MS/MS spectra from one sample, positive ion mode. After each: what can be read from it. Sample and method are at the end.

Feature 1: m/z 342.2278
55.055:0.05 "C4H7+"; 69.070:0.11 "C5H9+"; 81.070:0.06 "C6H9+"; 83.086:0.06 "C6H11+"; 84.045:0.30 "C4H6NO+";
95.086:0.08 "C7H11+"; 97.101:0.09 "C7H13+"; 102.055:0.26 "C4H8NO2+"; 107.086:0.04 "C8H11+"; 111.117:0.05 "C8H15+";
121.101:0.11 "C9H13+"; 130.050:0.65 "C5H8NO3+"; 135.117:0.05 "C10H15+"; 148.061:1.00 "C5H10NO4+"; 177.164:0.09 "C13H21+";
195.175:0.10 "C13H23O+"; 342.229:0.22 "C18H32NO5+ precursor"
ID: Ion formula C18H32NO5+; adduct and structure open. Likely class: Carboxylic acids and derivatives. Estimated probability 1.00. RT = 5.6 min

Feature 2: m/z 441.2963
56.966:0.05; 70.066:0.81 "C4H8N+"; 84.081:0.05 "C5H10N+"; 86.097:0.08 "C5H12N+"; 96.082:0.06 "C6H10N+";
126.055:0.29 "C6H8NO2+"; 160.029:0.11; 229.155:0.23 "C11H21N2O3+"; 239.140:0.05 "C12H19N2O3+"; 255.129:0.10;
264.199:0.05; 273.139:0.12; 282.207:0.52 "C16H28NO3+"; 285.145:1.00 "C13H21N2O5+"; 325.138:0.08;
374.168:0.16; 395.297:0.06; 441.295:0.09 "C23H41N2O6+ precursor"
ID: Ion formula C23H41N2O6+; adduct and structure open. This ion alone may not settle the call. Estimated probability 0.96. RT = 5.5 min

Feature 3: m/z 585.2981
69.070:0.05 "C5H9+"; 83.086:0.05 "C6H11+"; 97.101:0.05 "C7H13+"; 124.076:0.05 "C7H10NO+"; 135.117:0.06 "C10H15+";
142.086:0.18 "C7H12NO2+"; 159.059:0.05 "C6H11N2OS+"; 183.042:0.10 "C5H12O5P+"; 184.097:0.18 "C9H14NO3+"; 191.180:0.10 "C14H23+";
209.190:0.20 "C14H25O+"; 261.127:0.05; 287.204:0.21 "C16H31O2S+"; 469.310:0.08; 487.321:1.00 "C25H47N2O5S+"
ID: C25H50N2O9PS+; most likely C25H49N2O9PS as [M+H]+. No structure assigned. Estimated probability 0.91. RT = 5.6 min.
Possible structures for C25H49N2O9PS [M+H]+ (probability): CCCCCCCCCCCC(O)CC(=O)SCCNC(=O)CCNC(=O)C(O)C(C)(C)COP(=O)(O)O: 15%; CC(C)(COP(=O)(O)O)C(O)C(=O)NCCC(=O)NCCSC(=O)CCCCCCCCCCCCCO (in silico): 11%; other: 74%

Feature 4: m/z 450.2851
71.086:0.06 "C5H11+"; 81.070:0.04 "C6H9+"; 97.101:0.11 "C7H13+"; 99.081:0.06 "C6H11O+"; 120.045:1.00 "C7H6NO+";
125.096:0.11 "C8H13O+"; 138.055:0.59 "C7H8NO2+"; 189.112:0.11 "C9H17O4+"; 277.217:0.07 "C18H29O2+"
ID: C25H40NO6+; most likely C25H39NO6 as [M+H]+. No structure assigned. Estimated probability 0.95. RT = 5.5 min

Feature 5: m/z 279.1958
81.070:0.46 "C6H9+"; 93.070:0.20 "C7H9+"; 95.086:0.32 "C7H11+"; 107.086:0.61 "C8H11+"; 109.065:0.20 "C7H9O+";
109.101:0.27 "C8H13+"; 121.101:0.32 "C9H13+"; 127.075:0.16 "C7H11O2+"; 147.117:0.16 "C11H15+"; 149.024:0.22;
149.096:0.56 "C10H13O+"; 163.112:0.30 "C11H15O+"; 165.128:0.18 "C11H17O+"; 167.107:0.51 "C10H15O2+"; 215.180:0.18 "C16H23+";
243.175:0.32 "C17H23O+"; 261.186:0.59 "C17H25O2+"; 279.196:1.00 "C17H27O3+ precursor"
ID: Ion formula C17H27O3+; adduct and structure open. Estimated probability 1.00. RT = 5.5 min

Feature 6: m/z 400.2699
56.965:0.06; 69.070:0.09 "C5H9+"; 71.086:0.17 "C5H11+"; 81.070:0.10 "C6H9+"; 83.086:0.10 "C6H11+";
84.045:0.54 "C4H6NO+"; 95.086:0.09 "C7H11+"; 97.101:0.11 "C7H13+"; 99.081:0.14 "C6H11O+"; 102.055:0.56 "C4H8NO2+";
121.101:0.08 "C9H13+"; 130.050:0.69 "C5H8NO3+"; 148.061:1.00 "C5H10NO4+"; 160.028:0.09; 271.227:0.36 "C16H31O3+";
273.138:0.10; 354.265:0.09 "C20H36NO4+"; 400.271:0.05 "C21H38NO6+ precursor"
ID: C21H38NO6+; most likely C21H37NO6 as [M+H]+. No structure assigned. Likely class: Carboxylic acids and derivatives. Estimated probability 0.91. RT = 5.4 min.
Possible structures for C21H37NO6 [M+H]+ (probability): 2-(2-oxohexadecanoylamino)pentanedioic acid, CCCCCCCCCCCCCCC(=O)C(=O)NC(CCC(=O)O)C(=O)O: 16%; CCCCCC(=O)CCCCCCCCCC(=O)NC(CCC(=O)O)C(=O)O (in silico): 10%; other: 74%

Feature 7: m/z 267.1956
67.055:0.17 "C5H7+"; 81.070:0.24 "C6H9+"; 83.086:0.31 "C6H11+"; 93.070:0.24 "C7H9+"; 95.086:0.33 "C7H11+";
107.086:0.18 "C8H11+"; 109.102:0.16 "C8H13+"; 119.086:0.28 "C9H11+"; 121.101:0.55 "C9H13+"; 133.101:0.40 "C10H13+";
135.117:0.20 "C10H15+"; 137.096:0.75 "C9H13O+"; 147.117:0.25 "C11H15+"; 151.112:0.38 "C10H15O+"; 213.164:0.28 "C16H21+";
231.175:0.29 "C16H23O+"; 249.185:1.00 "C16H25O2+"; 267.196:0.51 "C16H27O3+ precursor"
ID: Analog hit: FA 18:2;O3 | [M+H-2H2O]+ | delta -26.0157 | -C2H2. 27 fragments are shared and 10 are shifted. That gives C16H27O3+. The link is tentative. RT = 5.6 min

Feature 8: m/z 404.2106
69.070:0.09 "C5H9+"; 74.006:0.26 "C2H4NS+"; 76.022:0.12 "C2H6NS+"; 81.070:0.08 "C6H9+"; 84.045:0.12 "C4H6NO+";
88.039:0.13 "C3H6NO2+"; 95.086:0.12 "C7H11+"; 107.086:0.08 "C8H11+"; 118.032:0.15 "C4H8NOS+"; 121.101:0.09 "C9H13+";
122.027:1.00 "C3H8NO2S+"; 130.050:0.52 "C5H8NO3+"; 146.027:0.11 "C5H8NO2S+"; 162.022:0.93 "C5H8NO3S+"; 164.038:0.66 "C5H10NO3S+";
177.164:0.09 "C13H21+"; 298.184:0.31 "C16H28NO2S+"; 344.189:0.32 "C17H30NO4S+"
ID: C19H34NO6S+; most likely C19H33NO6S as [M+H]+. No structure assigned. Likely class: Carboxylic acids and derivatives. Estimated probability 0.92. RT = 5.6 min

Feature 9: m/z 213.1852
55.055:0.09 "C4H7+"; 57.034:0.13 "C3H5O+"; 67.055:0.19 "C5H7+"; 69.070:0.11 "C5H9+"; 71.050:0.17 "C4H7O+";
81.070:0.52 "C6H9+"; 83.086:0.16 "C6H11+"; 85.065:0.10 "C5H9O+"; 93.070:0.17 "C7H9+"; 95.086:0.66 "C7H11+";
97.101:0.09 "C7H13+"; 99.081:0.11 "C6H11O+"; 107.086:0.20 "C8H11+"; 109.101:0.18 "C8H13+"; 121.101:0.26;
135.117:0.23 "C10H15+"; 177.164:0.19 "C13H21+"; 213.185:1.00 "C13H25O2+ precursor"
ID: C13H25O2+; most likely C13H24O2 as [M+H]+. No structure assigned. Estimated probability 0.92. RT = 5.4 min

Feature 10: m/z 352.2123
67.055:0.16 "C5H7+"; 79.055:0.23 "C6H7+"; 81.070:0.16 "C6H9+"; 84.045:0.57 "C4H6NO+"; 93.070:0.42 "C7H9+";
95.086:0.16 "C7H11+"; 102.055:0.38 "C4H8NO2+"; 107.086:0.26 "C8H11+"; 121.101:0.38 "C9H13+"; 130.050:0.97 "C5H8NO3+";
131.086:0.17 "C10H11+"; 145.102:0.15 "C11H13+"; 148.061:1.00 "C5H10NO4+"; 163.148:0.18 "C12H19+"; 177.164:0.16 "C13H21+";
187.148:0.34 "C14H19+"; 205.159:0.72 "C14H21O+"; 352.212:0.17 "C19H30NO5+ precursor"
ID: Level 3: related to FA 16:3 amide of glutamic acid, with -C2H4 (-28.0313 Da). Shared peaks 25, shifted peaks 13. So [M+H]+ of C19H29NO5. Probably C2H4 fewer (chain two carbons shorter); the site is not known. RT = 5.5 min

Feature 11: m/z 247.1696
81.070:0.10 "C6H9+"; 91.054:0.10 "C7H7+"; 93.070:0.10 "C7H9+"; 105.070:0.08 "C8H9+"; 107.049:0.08 "C7H7O+";
119.086:0.16 "C9H11+"; 121.101:0.09 "C9H13+"; 131.086:0.14 "C10H11+"; 133.101:0.10 "C10H13+"; 135.081:0.22 "C9H11O+";
145.101:0.13 "C11H13+"; 147.081:0.08 "C10H11O+"; 149.096:0.12 "C10H13O+"; 187.149:0.09 "C14H19+"; 201.164:0.15 "C15H21+";
211.148:0.17 "C16H19+"; 229.159:0.38 "C16H21O+"; 247.170:1.00 "C16H23O2+ precursor"
ID: Ion formula C16H23O2+; adduct and structure open. Estimated probability 1.00. RT = 5.5 min

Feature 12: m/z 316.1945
56.050:0.04 "C3H6N+"; 60.045:0.06 "C2H6NO+"; 69.070:0.05 "C5H9+"; 74.006:0.10 "C2H4NS+"; 76.022:0.05 "C2H6NS+";
81.070:0.04 "C6H9+"; 83.086:0.10 "C6H11+"; 84.045:0.20 "C4H6NO+"; 97.101:0.09 "C7H13+"; 102.001:0.18 "C3H4NOS+";
102.055:0.08 "C4H8NO2+"; 171.121:0.04 "C10H19S+"; 181.159:0.32 "C12H21O+"; 214.163:0.06 "C12H24NS+"; 239.147:0.05 "C14H23OS+";
256.173:1.00 "C14H26NOS+"; 274.184:0.10 "C14H28NO2S+"; 280.174:0.15 "C16H26NOS+"
ID: Ion formula C16H30NO3S+; adduct and structure open. Estimated probability 0.93. RT = 5.4 min

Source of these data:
Source given for the study: Bacteria
Mass spectrometer: Q Exactive
Study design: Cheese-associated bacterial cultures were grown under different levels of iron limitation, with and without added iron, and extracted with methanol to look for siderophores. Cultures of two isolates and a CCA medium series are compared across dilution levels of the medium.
Strain: JB182
Treatment: iron added
Data set: Cheese culture extracts 20190516
Repository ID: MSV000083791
